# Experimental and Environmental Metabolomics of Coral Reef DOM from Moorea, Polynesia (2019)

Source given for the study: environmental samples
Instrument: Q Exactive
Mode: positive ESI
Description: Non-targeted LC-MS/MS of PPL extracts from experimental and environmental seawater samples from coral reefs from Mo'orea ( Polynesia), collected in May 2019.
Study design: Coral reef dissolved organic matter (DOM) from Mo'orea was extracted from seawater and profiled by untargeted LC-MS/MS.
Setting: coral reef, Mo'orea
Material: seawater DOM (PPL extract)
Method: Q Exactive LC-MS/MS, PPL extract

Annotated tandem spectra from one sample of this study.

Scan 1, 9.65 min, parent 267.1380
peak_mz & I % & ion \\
81.070 & 6 & C6H9+ \\
83.049 & 11 & C5H7O+ \\
91.054 & 9 & C7H7+ \\
103.054 & 18 & C8H7+ \\
105.034 & 5 & C7H5O+ \\
107.086 & 5 & C8H11+ \\
119.086 & 6 & C9H11+ \\
131.049 & 24 & C9H7O+ \\
133.101 & 6 & C10H13+ \\
143.085 & 6 & C11H11+ \\
161.096 & 12 & C11H13O+ \\
179.086 & 5 & C14H11+ (C4H8O2 lost) \\
189.090 & 12 & C12H13O2+ (C6H6 lost) \\
206.109 & 10 & C16H14+• \\
211.148 & 7 & C16H19+ (C2O2 lost) \\
221.133 & 39 & C17H17+ (CH2O2 lost) \\
221.190 & 4 &  \\
239.143 & 79 & C17H19O+ (CO lost) \\
249.126 & 7 & C18H17O+ (H2O lost) \\
249.185 & 7 &  \\
252.114 & 7 &  \\
267.138 & 100 & C18H19O2+ (precursor) \\
Annotation: The ion is C18H19O2+.

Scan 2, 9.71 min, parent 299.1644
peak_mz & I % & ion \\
105.034 & 6 & C7H5O+ \\
183.117 & 33 & C14H15+ \\
225.128 & 100 & C16H17O+ (C3H6O2 lost) \\
267.138 & 63 & C18H19O2+ (CH4O lost) \\
299.164 & 4 & C19H23O3+ (precursor) \\
Annotation: The ion is C19H23O3+.

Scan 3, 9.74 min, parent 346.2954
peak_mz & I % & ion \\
81.070 & 9 & C6H9+ \\
83.086 & 3 &  \\
93.070 & 4 &  \\
95.086 & 14 & C7H11+ \\
105.033 & 4 &  \\
107.085 & 5 & C8H11+ \\
109.101 & 13 & C8H13+ \\
111.081 & 4 &  \\
119.086 & 3 &  \\
121.101 & 9 & C9H13+ \\
123.117 & 5 & C9H15+ \\
133.101 & 9 & C10H13+ \\
135.117 & 6 & C10H15+ \\
159.117 & 4 & C12H15+ \\
175.148 & 4 & C13H19+ \\
187.148 & 3 &  \\
215.180 & 22 & C16H23+ \\
233.190 & 14 & C16H25O+ \\
251.201 & 100 & C16H27O2+ (C3H13NO2 lost) \\
265.217 & 4 &  \\
283.227 & 44 & C17H31O3+ (C2H9NO lost) \\
305.151 & 15 &  \\
Annotation: Ion C19H40NO4+, likely [M+NH4]+ of C19H36O4; structure open. Likely class: Fatty Acyls.

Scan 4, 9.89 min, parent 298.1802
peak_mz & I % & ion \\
81.070 & 4 &  \\
83.086 & 3 &  \\
95.086 & 5 & C7H11+ \\
97.101 & 2 &  \\
105.034 & 2 &  \\
109.101 & 3 &  \\
175.075 & 39 & C11H11O2+ \\
207.081 & 3 &  \\
235.112 & 54 & C17H15O+ (C2H9NO lost) \\
238.095 & 2 &  \\
242.090 & 3 &  \\
245.227 & 2 &  \\
249.055 & 3 &  \\
253.122 & 100 & C17H17O2+ (C2H7N lost) \\
263.236 & 4 &  \\
Annotation: The ion is C19H24NO2+.

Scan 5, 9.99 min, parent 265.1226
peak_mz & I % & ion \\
79.054 & 1 &  \\
81.070 & 1 & C6H9+ \\
83.086 & 1 &  \\
93.070 & 1 & C7H9+ \\
95.086 & 2 & C7H11+ \\
97.065 & 1 &  \\
107.085 & 1 & C8H11+ \\
109.101 & 2 &  \\
121.101 & 1 &  \\
145.101 & 1 &  \\
186.104 & 2 &  \\
209.060 & 12 & C14H9O2+ (C4H8 lost) \\
218.073 & 2 &  \\
219.081 & 3 & C16H11O+ (C2H6O lost) \\
236.084 & 2 &  \\
237.091 & 30 & C16H13O2+ (C2H4 lost) \\
237.129 & 1 &  \\
247.111 & 3 & C18H15O+ (H2O lost) \\
248.121 & 1 &  \\
249.091 & 3 & C17H13O2+ (CH4 lost) \\
250.099 & 1 &  \\
265.123 & 100 & C18H17O2+ (precursor) \\
Annotation: The ion is C18H17O2+.

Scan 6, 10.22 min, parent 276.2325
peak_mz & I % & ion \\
79.054 & 26 & C6H7+ \\
81.070 & 40 & C6H9+ \\
91.054 & 26 & C7H7+ \\
93.070 & 62 & C7H9+ \\
95.086 & 39 & C7H11+ \\
105.070 & 34 & C8H9+ \\
107.086 & 58 & C8H11+ \\
119.086 & 52 & C9H11+ \\
121.101 & 56 & C9H13+ \\
133.101 & 52 & C10H13+ \\
135.117 & 65 & C10H15+ \\
147.117 & 57 & C11H15+ \\
149.133 & 58 & C11H17+ \\
159.117 & 25 & C12H15+ \\
161.133 & 83 & C12H17+ \\
163.148 & 32 & C12H19+ \\
175.148 & 78 & C13H19+ \\
185.133 & 25 &  \\
217.195 & 28 & C16H25+ (C2H5NO lost) \\
241.195 & 76 & C18H25+ (H2O + NH3 lost) \\
259.206 & 100 & C18H27O+ (NH3 lost) \\
276.233 & 97 & C18H30NO+ (precursor) \\
Annotation: The ion is C18H30NO+.

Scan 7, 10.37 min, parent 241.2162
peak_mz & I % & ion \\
79.055 & 3 & C6H7+ \\
81.070 & 22 & C6H9+ \\
83.086 & 11 & C6H11+ \\
85.065 & 3 & C5H9O+ \\
93.070 & 7 & C7H9+ \\
95.086 & 21 & C7H11+ \\
97.101 & 7 & C7H13+ \\
99.080 & 1 & C6H11O+ \\
107.086 & 8 & C8H11+ \\
109.101 & 23 & C8H13+ \\
111.117 & 2 & C8H15+ \\
121.101 & 8 & C9H13+ \\
123.117 & 17 & C9H15+ \\
127.112 & 2 & C8H15O+ \\
135.117 & 11 &  \\
137.132 & 2 & C10H17+ \\
149.133 & 9 &  \\
163.148 & 4 & C12H19+ (C3H10O2 lost) \\
200.201 & 11 &  \\
205.196 & 5 & C15H25+ (2 H2O lost) \\
223.205 & 1 & C15H27O+ (H2O lost) \\
241.216 & 100 & C15H29O2+ (precursor) \\
Annotation: The ion is C15H29O2+.

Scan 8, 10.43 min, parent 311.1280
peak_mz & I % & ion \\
105.034 & 8 & C7H5O+ \\
194.073 & 7 &  \\
223.076 & 6 & C15H11O2+ (C4H8O2 lost) \\
223.111 & 3 &  \\
233.096 & 3 &  \\
237.091 & 23 & C16H13O2+ (C3H6O2 lost) \\
251.107 & 41 & C17H15O2+ (C2H4O2 lost) \\
252.115 & 3 &  \\
264.078 & 6 &  \\
279.102 & 25 & C18H15O3+ (CH4O lost) \\
283.133 & 100 & C18H19O3+ (CO lost) \\
311.128 & 32 & C19H19O4+ (precursor) \\
Annotation: The ion is C19H19O4+.
